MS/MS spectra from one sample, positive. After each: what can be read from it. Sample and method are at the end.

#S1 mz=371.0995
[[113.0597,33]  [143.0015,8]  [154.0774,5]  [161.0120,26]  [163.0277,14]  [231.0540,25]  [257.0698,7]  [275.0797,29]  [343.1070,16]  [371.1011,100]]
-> No annotation. RT = 4.0 min

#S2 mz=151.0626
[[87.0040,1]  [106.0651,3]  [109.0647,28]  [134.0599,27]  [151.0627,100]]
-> Unassigned. RT = 4.3 min

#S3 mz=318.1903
[[107.0854,24][C8H11+]  [113.0596,100][C6H9O2+]  [149.0961,62][C10H13O+]  [163.0753,38][C10H11O2+]  [177.0909,70]  [181.1222,45][C11H17O2+]  [209.1171,85][C12H17O3+]  [237.1120,64][C13H17O4+]  [241.1432,58][C13H21O4+]  [269.1380,95][C14H21O5+]]
-> Ion C15H28NO6+, likely [M+NH4]+ of C15H24O6; structure open. RT = 4.3 min

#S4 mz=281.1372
[[81.0335,4]  [83.0492,10][C5H7O+]  [85.0284,11][C4H5O2+]  [91.0389,7][C3H7O3+]  [107.0854,46][C8H11+]  [111.0439,9][C6H7O2+]  [119.0854,7][C9H11+]  [129.0545,10][C6H9O3+]  [135.0802,100][C9H11O+]  [147.0650,8][C6H11O4+]]
-> Composition C15H21O5+; not identified further. RT = 4.5 min.
Ranked candidates for C15H22O6 [M+H-H2O]+: Cc1ccc(C2OC(CO)C(O)C(C(O)CO)O2)cc1C: 0.09; Cc1ccc(C2OCC(O)C(C(O)C(O)CO)O2)c(C)c1: 0.05; not listed: 0.86

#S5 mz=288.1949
[[122.0600,4][C7H8NO+]  [125.0961,8][C8H13O+]  [149.1325,4][C11H17+]  [167.1430,100][C11H19O+]  [185.1536,10][C11H21O2+]  [200.1432,18][C14H18N+]  [214.1588,7][C15H20N+]  [218.1539,8][C14H20NO+]  [242.1901,40][C17H24N+]  [260.2005,25][C17H26NO+]]
-> Composition C18H26NO2+; not identified further. RT = 4.7 min

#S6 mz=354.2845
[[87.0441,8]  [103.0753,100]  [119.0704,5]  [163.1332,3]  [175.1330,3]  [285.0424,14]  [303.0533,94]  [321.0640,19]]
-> No confident match or formula. RT = 4.7 min

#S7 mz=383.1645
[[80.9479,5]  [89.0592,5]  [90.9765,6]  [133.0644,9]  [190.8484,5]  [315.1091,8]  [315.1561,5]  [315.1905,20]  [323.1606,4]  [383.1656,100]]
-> No annotation. RT = 4.7 min

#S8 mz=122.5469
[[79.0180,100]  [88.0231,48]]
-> Unassigned. RT = 4.8 min

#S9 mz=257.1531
[[107.0489,5][C7H7O+]  [120.9873,5]  [182.0726,5]  [187.1120,3]  [197.0960,16][C14H13O+]  [215.1067,100][C14H15O2+]  [257.1530,21][C17H21O2+ (precursor)]]
-> Composition C17H21O2+; not identified further. Likely class: Prenol lipids. RT = 4.9 min

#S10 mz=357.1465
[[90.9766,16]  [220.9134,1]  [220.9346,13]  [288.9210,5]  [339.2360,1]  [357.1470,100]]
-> Unknown. RT = 5.0 min

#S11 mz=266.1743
[[148.0756,11][C9H10NO+]  [151.0627,27][C8H9NO2+•]  [166.0862,28][C9H12NO2+]  [249.1847,2]  [266.1748,100][C15H24NO3+ (precursor)]]
-> Ion C15H24NO3+, likely [M+H]+ of C15H23NO3; structure open. RT = 5.0 min.
Ranked candidates for C15H23NO3 [M+H]+: 2-butoxyethyl 4-(dimethylamino)benzoate, CCCCOCCOC(=O)c1ccc(N(C)C)cc1: 0.46; 6-hydroxyhexyl 4-(dimethylamino)benzoate, CN(C)c1ccc(C(=O)OCCCCCCO)cc1: 0.23; not listed: 0.31

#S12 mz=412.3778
[[84.0808,3]  [85.0648,5][C5H9O+]  [102.0912,13][C5H12NO+]  [123.1166,4][C9H15+]  [255.2314,47][C16H31O2+]  [272.2578,12][C16H34NO2+]  [312.2888,72][C19H38NO2+]  [412.3777,100][C25H50NO3+ (precursor)]]
-> Ion C25H50NO3+, likely [M+H]+ of C25H49NO3; structure open. RT = 5.2 min.
Ranked candidates for C25H49NO3 [M+H]+: CCCCCCCCCCCCCC(=O)OCCN1C(C)(C)CC(O)CC1(C)C (in silico): 0.18; not listed: 0.82

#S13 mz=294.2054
[[161.0960,28][C11H13O+]  [165.0546,15][C9H9O3+]  [175.1116,7][C12H15O+]  [179.1065,7][C11H15O2+]  [203.1065,41]  [221.1172,100][C13H17O3+]  [277.1790,4]]
-> Composition C17H28NO3+; not identified further. RT = 5.2 min

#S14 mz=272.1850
[[81.0702,4]  [83.0856,100][C6H11+]  [87.0441,63][C4H7O2+]  [95.0855,6][C7H11+]  [109.1010,4]  [169.1223,17][C10H17O2+]  [254.2471,6]  [255.1592,10][C14H23O4+]  [255.2317,15]]
-> Composition C14H26NO4+; not identified further. RT = 5.2 min

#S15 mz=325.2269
[[148.0755,1]  [176.1069,37][C11H14NO+]  [209.1169,1]  [264.2684,4]  [281.1642,25][C18H21N2O+]  [296.1877,12][C19H24N2O+•]  [325.2270,100][C21H29N2O+ (precursor)]]
-> Composition C21H29N2O+; not identified further. Likely class: Benzene and substituted derivatives. RT = 5.2 min

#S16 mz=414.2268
[[83.0492,6][C5H7O+]  [85.0284,3]  [107.0855,4][C8H11+]  [111.0440,11][C6H7O2+]  [119.0855,100][C9H11+]  [133.0647,3]  [135.0803,13][C9H11O+]  [263.1274,10][C15H19O4+]]
-> Composition C24H32NO5+; not identified further. RT = 5.3 min

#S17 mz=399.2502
[[83.0857,24][C6H11+]  [98.9841,14][H4O4P+]  [101.0960,34][C6H13O+]  [119.0855,42]  [120.0888,24]  [143.0106,15][C2H8O5P+]  [194.9357,7]  [199.0728,100][C6H16O5P+]  [262.9222,6]  [299.1612,43][C12H28O6P+]]
-> Tentative: Tri(butoxyethyl)phosphate (C18H39O7P, [M+H]+), C(CC)COCCOP(=O)(OCCOCCCC)OCCOCCCC, or a close isomer. RT = 5.3 min

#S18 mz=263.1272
[[95.0491,100][C6H7O+]  [133.0648,13][C9H9O+]  [207.1376,7][C13H19O2+]  [263.1263,3][C15H19O4+ (precursor)]]
-> Composition C15H19O4+; not identified further. RT = 5.5 min

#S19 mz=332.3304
[[91.0542,38][C7H7+]  [119.0854,3][C9H11+]  [217.1411,1]  [240.2684,25][C16H34N+]  [332.3307,100][C23H42N+ (precursor)]]
-> Benzyl-dimethyl-tetradecylammonium, CCCCCCCCCCCCCC[N+](C)(C)Cc1ccccc1 or a close isomer (C23H42N, [M]+). RT = 5.6 min.
Ranked candidates for C23H42N [M]+: Benzyl-dimethyl-tetradecylammonium, CCCCCCCCCCCCCC[N+](C)(C)Cc1ccccc1: 0.99; not listed: 0.01

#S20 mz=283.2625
[[81.0700,80][C6H9+]  [83.0856,100][C6H11+]  [85.1012,71][C6H13+]  [95.0855,88][C7H11+]  [97.1011,93][C7H13+]  [121.1011,79][C9H13+]  [135.1167,89][C10H15+]  [149.1324,85][C11H17+]  [163.1481,63]  [247.2418,100][C18H31+]]
-> Composition C18H35O2+; not identified further. RT = 5.6 min

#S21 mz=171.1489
[[83.0856,9][C6H11+]  [84.0443,4][C4H6NO+]  [86.0601,4][C4H8NO+]  [88.9527,4]  [89.0709,61][C3H9N2O+]  [100.1118,5][C6H14N+]  [126.0549,5]  [143.0851,5]  [156.0932,13]  [171.1491,100][C9H19N2O+ (precursor)]]
-> Ion C9H19N2O+, likely [M+H]+ of C9H18N2O; structure open. RT = 5.7 min

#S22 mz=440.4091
[[81.0699,3][C6H9+]  [84.0807,3][C5H10N+]  [85.0649,5][C5H9O+]  [102.0913,17][C5H12NO+]  [123.1168,4][C9H15+]  [283.2627,49][C18H35O2+]  [300.2892,11][C18H38NO2+]  [340.3211,73][C21H42NO2+]  [440.4096,100][C27H54NO3+ (precursor)]]
-> Ion C27H54NO3+, likely [M+H]+ of C27H53NO3; structure open. RT = 5.7 min.
Ranked candidates for C27H53NO3 [M+H]+: CCCCCCCCCCCCCCCC(=O)OCCN1C(C)(C)CC(O)CC1(C)C (in silico): 0.20; not listed: 0.80

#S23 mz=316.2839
[[81.0700,29][C6H9+]  [83.0856,26][C6H11+]  [97.1011,26][C7H13+]  [109.1012,18][C8H13+]  [111.1168,20][C8H15+]  [123.1167,23][C9H15+]  [141.1273,39][C9H17O+]  [245.2265,25][C18H29+]  [263.2365,27][C18H31O+]  [299.2575,100][C18H35O3+]]
-> Ion C18H38NO3+, likely [M+NH4]+ of C18H34O3; structure open. RT = 5.8 min.
Ranked candidates for C18H34O3 [M+NH4]+: 10-Oxooctadecanoic acid, CCCCCCCCC(=O)CCCCCCCCC(=O)O: 0.28; FA 18:1+1O, CCCCCCCCC1OC1CCCCCCCC(=O)O: 0.05; not listed: 0.67

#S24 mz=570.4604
[[87.0441,4][C4H7O2+]  [89.0597,100][C4H9O2+]  [133.0858,69][C6H13O3+]  [177.1119,22][C8H17O4+]  [181.0971,10]  [237.1597,9]  [329.1493,7]  [371.2273,35][C16H35O9+]  [385.2116,5]  [441.2747,9]]
-> Ion C29H64NO9+, likely [M+NH4]+ of C29H60O9; structure open. RT = 6.0 min.
Ranked candidates for C29H60O9 [M+NH4]+: CCCCCCCCCCCC(C)OCCOCCOCCOCCOCCOCCOCCOCCO: 0.26; CCCCCCCCCCCCCOCCOCCOCCOCCOCCOCCOCCOCCO: 0.14; CCCCCCCCCCC(CC)OCCOCCOCCOCCOCCOCCOCCOCCO (in silico): 0.04; CCCCCCC(CCCCCC)OCCOCCOCCOCCOCCOCCOCCOCCO (in silico): 0.03; not listed: 0.53

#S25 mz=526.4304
[[89.0597,100]  [133.0859,84]  [177.1120,21]  [221.1379,4]  [239.1485,5][C10H23O6+]  [283.1751,4]  [327.2011,51][C14H31O8+]]
-> Ion C27H60NO8+, likely [M+NH4]+ of C27H56O8; structure open. RT = 6.0 min.
Ranked candidates for C27H56O8 [M+NH4]+: CCCCCCCCCCCCCOCCOCCOCCOCCOCCOCCOCCO: 0.19; CCCCCCCCCCCC(C)OCCOCCOCCOCCOCCOCCOCCO (in silico): 0.10; not listed: 0.71

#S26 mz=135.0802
[[95.0490,52][C6H7O+]  [107.0490,100][C7H7O+]  [107.0854,5][C8H11+]  [135.0803,69][C9H11O+ (precursor)]]
-> Composition C9H11O+; not identified further. RT = 6.0 min

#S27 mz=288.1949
[[91.0543,9][C7H7+]  [95.0492,12][C6H7O+]  [107.0491,24][C7H7O+]  [113.0593,5][C6H9O2+]  [119.0855,100][C9H11+]  [135.0803,42][C9H11O+]  [175.0153,3]  [288.1960,13][C18H26NO2+ (precursor)]]
-> Ion C18H26NO2+, likely [M+NH4]+ of C18H22O2; structure open. Likely class: Benzene and substituted derivatives. RT = 6.0 min.
Ranked candidates for C18H22O2 [M+NH4]+: Dicumyl peroxide, CC(C)(OOC(C)(C)c1ccccc1)c1ccccc1: 0.10; not listed: 0.90

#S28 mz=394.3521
[[89.0597,81]  [107.0702,7][C4H11O3+]  [133.0859,44]  [151.0964,9][C6H15O4+]  [177.1116,6]  [195.1226,100][C8H19O5+]  [352.0575,25]]
-> Ion C21H48NO5+, likely [M+NH4]+ of C21H44O5; structure open. RT = 6.1 min.
Ranked candidates for C21H44O5 [M+NH4]+: 2-[2-[2-(2-tridecoxyethoxy)ethoxy]ethoxy]ethanol, CCCCCCCCCCCCCOCCOCCOCCOCCO: 0.13; 2-[2-[2-(2-tridecan-7-yloxyethoxy)ethoxy]ethoxy]ethanol, CCCCCCC(CCCCCC)OCCOCCOCCOCCO: 0.06; CCCCCCCCCCCC(C)OCCOCCOCCOCCO (in silico): 0.04; not listed: 0.77

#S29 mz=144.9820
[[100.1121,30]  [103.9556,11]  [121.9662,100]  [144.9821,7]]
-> No confident match or formula. RT = 6.2 min

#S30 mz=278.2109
[[151.0628,20][C8H9NO2+•]  [166.0863,66][C9H12NO2+]  [278.2112,100][C17H28NO2+ (precursor)]]
-> Best structure, with high confidence: 2-Ethylhexyl 4-(dimethylamino)benzoate, CCCCC(CC)COC(=O)c1ccc(N(C)C)cc1 (C17H27NO2, [M+H]+). Likely class: Benzene and substituted derivatives. RT = 6.3 min.
Ranked candidates for C17H27NO2 [M+H]+: 2-Ethylhexyl 4-(dimethylamino)benzoate, CCCCC(CC)COC(=O)c1ccc(N(C)C)cc1: 0.93; not listed: 0.07

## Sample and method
Organism or sample type: Homo sapiens
MS platform: Q Exactive
Material: tooth powder
Clinical group: no disease reported
Method: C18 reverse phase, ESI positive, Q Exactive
Extract: methanol-water (1:1)
Dataset: phase2 1000 teeth
